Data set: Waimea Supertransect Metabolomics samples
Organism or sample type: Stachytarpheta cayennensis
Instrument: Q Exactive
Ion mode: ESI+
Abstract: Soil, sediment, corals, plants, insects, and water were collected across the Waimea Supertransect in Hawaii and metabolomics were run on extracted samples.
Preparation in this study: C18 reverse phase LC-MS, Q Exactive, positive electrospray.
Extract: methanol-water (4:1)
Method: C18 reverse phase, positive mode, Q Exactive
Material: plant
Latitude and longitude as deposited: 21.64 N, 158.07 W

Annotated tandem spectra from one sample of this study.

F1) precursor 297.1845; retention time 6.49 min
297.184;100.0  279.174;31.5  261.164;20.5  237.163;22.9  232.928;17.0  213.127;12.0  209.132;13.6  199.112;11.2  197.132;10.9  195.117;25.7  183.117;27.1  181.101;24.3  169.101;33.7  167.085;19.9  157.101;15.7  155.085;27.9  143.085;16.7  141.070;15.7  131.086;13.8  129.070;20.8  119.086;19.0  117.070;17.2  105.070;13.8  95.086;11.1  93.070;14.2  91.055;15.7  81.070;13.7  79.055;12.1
Composition C20H25O2+; not identified further. Confidence 1.00.
Peak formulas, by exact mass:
- 297.184: C20H25O2+ (precursor)
- 279.174: C20H23O+ loss of H2O
- 261.164: C20H21+ loss of 2 H2O
- 237.163: C18H21+ loss of C2H4O2
- 213.127: C15H17O+ loss of C5H8O
- 209.132: C16H17+ loss of C4H8O2
- 199.112: C14H15O+ loss of C6H10O
- 197.132: C15H17+ loss of C5H8O2
- 195.117: C15H15+ loss of C5H10O2
- 183.117: C14H15+ loss of C6H10O2
- 181.101: C14H13+ loss of C6H12O2
- 169.101: C13H13+ loss of C7H12O2
- 167.085: C13H11+ loss of C7H14O2
- 157.101: C12H13+ loss of C8H12O2
- 155.085: C12H11+ loss of C8H14O2
- 143.085: C11H11+ loss of C9H14O2
- 141.070: C11H9+ loss of C9H16O2
- 131.086: C10H11+ loss of C10H14O2
- 129.070: C10H9+ loss of C10H16O2
- 119.086: C9H11+ loss of C11H14O2
- 117.070: C9H9+ loss of C11H16O2
- 105.070: C8H9+ loss of C12H16O2
- 95.086: C7H11+
- 93.070: C7H9+
- 91.055: C7H7+
- 81.070: C6H9+
- 79.055: C6H7+

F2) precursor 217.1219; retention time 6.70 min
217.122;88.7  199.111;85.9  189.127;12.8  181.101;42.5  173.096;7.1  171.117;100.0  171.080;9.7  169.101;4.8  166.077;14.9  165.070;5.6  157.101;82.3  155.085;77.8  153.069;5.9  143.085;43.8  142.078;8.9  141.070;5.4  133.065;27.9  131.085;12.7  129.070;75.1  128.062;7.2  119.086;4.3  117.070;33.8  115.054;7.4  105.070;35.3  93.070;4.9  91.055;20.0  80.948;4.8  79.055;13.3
Composition C14H17O2+; not identified further. Confidence 1.00.
Peak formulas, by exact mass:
- 217.122: C14H17O2+ (precursor)
- 199.111: C14H15O+ loss of H2O
- 189.127: C13H17O+ loss of CO
- 181.101: C14H13+ loss of 2 H2O
- 173.096: C12H13O+ loss of C2H4O
- 171.117: C13H15+ loss of CH2O2
- 171.080: C12H11O+ loss of C2H6O
- 169.101: C13H13+ loss of CH4O2
- 166.077: C13H10+•
- 165.070: C13H9+ loss of CH8O2
- 157.101: C12H13+ loss of C2H4O2
- 155.085: C12H11+ loss of C2H6O2
- 153.069: C12H9+ loss of C2H8O2
- 143.085: C11H11+ loss of C3H6O2
- 141.070: C11H9+ loss of C3H8O2
- 133.065: C9H9O+ loss of C5H8O
- 131.085: C10H11+ loss of C4H6O2
- 129.070: C10H9+ loss of C4H8O2
- 119.086: C9H11+ loss of C5H6O2
- 117.070: C9H9+ loss of C5H8O2
- 115.054: C9H7+ loss of C5H10O2
- 105.070: C8H9+ loss of C6H8O2
- 93.070: C7H9+ loss of C7H8O2
- 91.055: C7H7+ loss of C7H10O2
- 79.055: C6H7+ loss of C8H10O2

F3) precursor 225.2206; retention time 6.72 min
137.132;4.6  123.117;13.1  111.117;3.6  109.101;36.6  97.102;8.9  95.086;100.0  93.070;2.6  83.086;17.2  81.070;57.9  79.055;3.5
Composition C15H29O+; not identified further. Confidence 1.00.
Peak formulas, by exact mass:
- 137.132: C10H17+ loss of C5H12O
- 123.117: C9H15+ loss of C6H14O
- 109.101: C8H13+ loss of C7H16O
- 97.102: C7H13+ loss of C8H16O
- 95.086: C7H11+ loss of C8H18O
- 83.086: C6H11+ loss of C9H18O
- 81.070: C6H9+ loss of C9H20O

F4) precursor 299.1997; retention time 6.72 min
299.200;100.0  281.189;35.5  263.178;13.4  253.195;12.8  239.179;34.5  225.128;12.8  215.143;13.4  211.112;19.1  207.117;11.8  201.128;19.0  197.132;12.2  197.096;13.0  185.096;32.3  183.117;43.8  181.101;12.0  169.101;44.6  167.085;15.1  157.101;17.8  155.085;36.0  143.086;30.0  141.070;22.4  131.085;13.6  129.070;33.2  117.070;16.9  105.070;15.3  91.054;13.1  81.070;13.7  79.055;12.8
Composition C20H27O2+; not identified further. Confidence 1.00.
Peak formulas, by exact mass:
- 299.200: C20H27O2+ (precursor)
- 281.189: C20H25O+ loss of H2O
- 253.195: C19H25+ loss of CH2O2
- 239.179: C18H23+ loss of C2H4O2
- 225.128: C16H17O+ loss of C4H10O
- 215.143: C15H19O+ loss of C5H8O
- 211.112: C15H15O+ loss of C5H12O
- 201.128: C14H17O+ loss of C6H10O
- 197.132: C15H17+ loss of C5H10O2
- 197.096: C14H13O+ loss of C6H14O
- 185.096: C13H13O+ loss of C7H14O
- 183.117: C14H15+ loss of C6H12O2
- 181.101: C14H13+ loss of C6H14O2
- 169.101: C13H13+ loss of C7H14O2
- 167.085: C13H11+ loss of C7H16O2
- 157.101: C12H13+ loss of C8H14O2
- 155.085: C12H11+ loss of C8H16O2
- 143.086: C11H11+ loss of C9H16O2
- 141.070: C11H9+ loss of C9H18O2
- 131.085: C10H11+ loss of C10H16O2
- 129.070: C10H9+ loss of C10H18O2
- 117.070: C9H9+ loss of C11H18O2
- 105.070: C8H9+ loss of C12H18O2
- 91.054: C7H7+
- 81.070: C6H9+
- 79.055: C6H7+

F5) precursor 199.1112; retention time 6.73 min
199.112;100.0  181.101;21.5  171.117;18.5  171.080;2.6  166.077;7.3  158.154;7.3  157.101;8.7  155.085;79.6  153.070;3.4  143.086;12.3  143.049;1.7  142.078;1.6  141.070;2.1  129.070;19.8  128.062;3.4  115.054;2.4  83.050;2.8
Composition C14H15O+; not identified further. Confidence 1.00. May be an in-source fragment of F2.
Peak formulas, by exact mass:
- 199.112: C14H15O+ (precursor)
- 181.101: C14H13+ loss of H2O
- 171.117: C13H15+ loss of CO
- 157.101: C12H13+ loss of C2H2O
- 155.085: C12H11+ loss of C2H4O
- 153.070: C12H9+ loss of C2H6O
- 143.086: C11H11+ loss of C3H4O
- 129.070: C10H9+ loss of C4H6O

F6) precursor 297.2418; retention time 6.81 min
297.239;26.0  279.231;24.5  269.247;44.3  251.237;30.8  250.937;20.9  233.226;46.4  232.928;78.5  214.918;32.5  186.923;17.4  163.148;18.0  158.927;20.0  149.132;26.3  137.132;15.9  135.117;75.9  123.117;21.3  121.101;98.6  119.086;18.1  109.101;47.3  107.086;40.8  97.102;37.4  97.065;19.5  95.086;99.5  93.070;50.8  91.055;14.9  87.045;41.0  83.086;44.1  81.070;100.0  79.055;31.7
Composition C18H33O3+; not identified further. Confidence 0.99.
Peak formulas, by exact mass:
- 297.239: C18H33O3+ (precursor)
- 269.247: C17H33O2+ loss of CO
- 251.237: C17H31O+ loss of CH2O2
- 233.226: C17H29+ loss of CH2O2 + H2O
- 163.148: C12H19+ loss of C6H14O3
- 149.132: C11H17+ loss of C7H16O3
- 137.132: C10H17+ loss of C8H16O3
- 135.117: C10H15+ loss of C8H18O3
- 123.117: C9H15+ loss of C9H18O3
- 121.101: C9H13+ loss of C9H20O3
- 119.086: C9H11+ loss of C9H22O3
- 109.101: C8H13+ loss of C10H20O3
- 107.086: C8H11+ loss of C10H22O3
- 97.102: C7H13+
- 97.065: C6H9O+
- 95.086: C7H11+
- 93.070: C7H9+
- 91.055: C7H7+
- 87.045: C4H7O2+
- 83.086: C6H11+
- 81.070: C6H9+
- 79.055: C6H7+

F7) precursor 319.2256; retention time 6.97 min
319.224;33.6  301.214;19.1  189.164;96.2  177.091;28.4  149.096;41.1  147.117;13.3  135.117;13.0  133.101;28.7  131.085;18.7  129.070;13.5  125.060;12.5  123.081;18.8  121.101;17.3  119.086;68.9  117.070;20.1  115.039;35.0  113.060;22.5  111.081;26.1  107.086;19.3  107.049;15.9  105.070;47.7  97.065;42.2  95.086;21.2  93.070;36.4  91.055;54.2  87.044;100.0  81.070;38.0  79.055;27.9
Composition C20H31O3+; not identified further. Confidence 0.99.
Peak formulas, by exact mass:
- 319.224: C20H31O3+ (precursor)
- 189.164: C14H21+ loss of C6H10O3
- 177.091: C11H13O2+ loss of C9H18O
- 149.096: C10H13O+ loss of C10H18O2
- 147.117: C11H15+ loss of C9H16O3
- 135.117: C10H15+ loss of C10H16O3
- 133.101: C10H13+ loss of C10H18O3
- 131.085: C10H11+ loss of C10H20O3
- 129.070: C10H9+ loss of C10H22O3
- 125.060: C7H9O2+ loss of C13H22O
- 123.081: C8H11O+ loss of C12H20O2
- 121.101: C9H13+ loss of C11H18O3
- 119.086: C9H11+
- 117.070: C9H9+
- 115.039: C5H7O3+
- 113.060: C6H9O2+
- 111.081: C7H11O+
- 107.086: C8H11+
- 107.049: C7H7O+
- 105.070: C8H9+
- 97.065: C6H9O+
- 95.086: C7H11+
- 93.070: C7H9+
- 91.055: C7H7+
- 87.044: C4H7O2+
- 81.070: C6H9+
- 79.055: C6H7+

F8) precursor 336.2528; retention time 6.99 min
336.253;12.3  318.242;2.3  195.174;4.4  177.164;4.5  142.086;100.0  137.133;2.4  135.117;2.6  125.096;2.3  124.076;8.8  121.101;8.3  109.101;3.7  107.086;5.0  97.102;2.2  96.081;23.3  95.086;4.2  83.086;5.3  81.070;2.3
Composition C20H34NO3+; not identified further. Confidence 0.99.
Peak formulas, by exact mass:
- 336.253: C20H34NO3+ (precursor)
- 195.174: C13H23O+ loss of C7H11NO2
- 177.164: C13H21+ loss of C7H13NO3
- 142.086: C7H12NO2+ loss of C13H22O
- 124.076: C7H10NO+
- 121.101: C9H13+
- 107.086: C8H11+
- 96.081: C6H10N+
- 95.086: C7H11+
- 83.086: C6H11+

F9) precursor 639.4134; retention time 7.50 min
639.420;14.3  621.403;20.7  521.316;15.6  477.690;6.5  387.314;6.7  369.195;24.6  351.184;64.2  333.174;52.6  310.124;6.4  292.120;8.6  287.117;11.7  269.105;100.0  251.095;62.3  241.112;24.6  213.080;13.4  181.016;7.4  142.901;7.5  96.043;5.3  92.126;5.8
No confident match or formula.

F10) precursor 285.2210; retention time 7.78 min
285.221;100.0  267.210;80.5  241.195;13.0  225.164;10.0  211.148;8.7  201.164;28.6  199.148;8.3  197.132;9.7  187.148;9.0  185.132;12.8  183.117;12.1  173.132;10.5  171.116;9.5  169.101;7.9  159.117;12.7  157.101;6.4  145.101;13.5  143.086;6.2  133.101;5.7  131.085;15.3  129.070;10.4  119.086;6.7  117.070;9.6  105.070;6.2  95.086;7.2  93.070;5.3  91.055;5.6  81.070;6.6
Composition C20H29O+; not identified further. Likely class: Fatty Acyls. Confidence 1.00.
Peak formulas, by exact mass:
- 285.221: C20H29O+ (precursor)
- 267.210: C20H27+ loss of H2O
- 241.195: C18H25+ loss of C2H4O
- 225.164: C17H21+ loss of C3H8O
- 211.148: C16H19+ loss of C4H10O
- 201.164: C15H21+ loss of C5H8O
- 199.148: C15H19+ loss of C5H10O
- 197.132: C15H17+ loss of C5H12O
- 187.148: C14H19+ loss of C6H10O
- 185.132: C14H17+ loss of C6H12O
- 183.117: C14H15+ loss of C6H14O
- 173.132: C13H17+ loss of C7H12O
- 171.116: C13H15+ loss of C7H14O
- 169.101: C13H13+ loss of C7H16O
- 159.117: C12H15+ loss of C8H14O
- 157.101: C12H13+ loss of C8H16O
- 145.101: C11H13+ loss of C9H16O
- 143.086: C11H11+ loss of C9H18O
- 133.101: C10H13+ loss of C10H16O
- 131.085: C10H11+ loss of C10H18O
- 129.070: C10H9+ loss of C10H20O
- 119.086: C9H11+ loss of C11H18O
- 117.070: C9H9+ loss of C11H20O
- 105.070: C8H9+ loss of C12H20O
- 95.086: C7H11+ loss of C13H18O
- 93.070: C7H9+ loss of C13H20O
- 91.055: C7H7+ loss of C13H22O
- 81.070: C6H9+
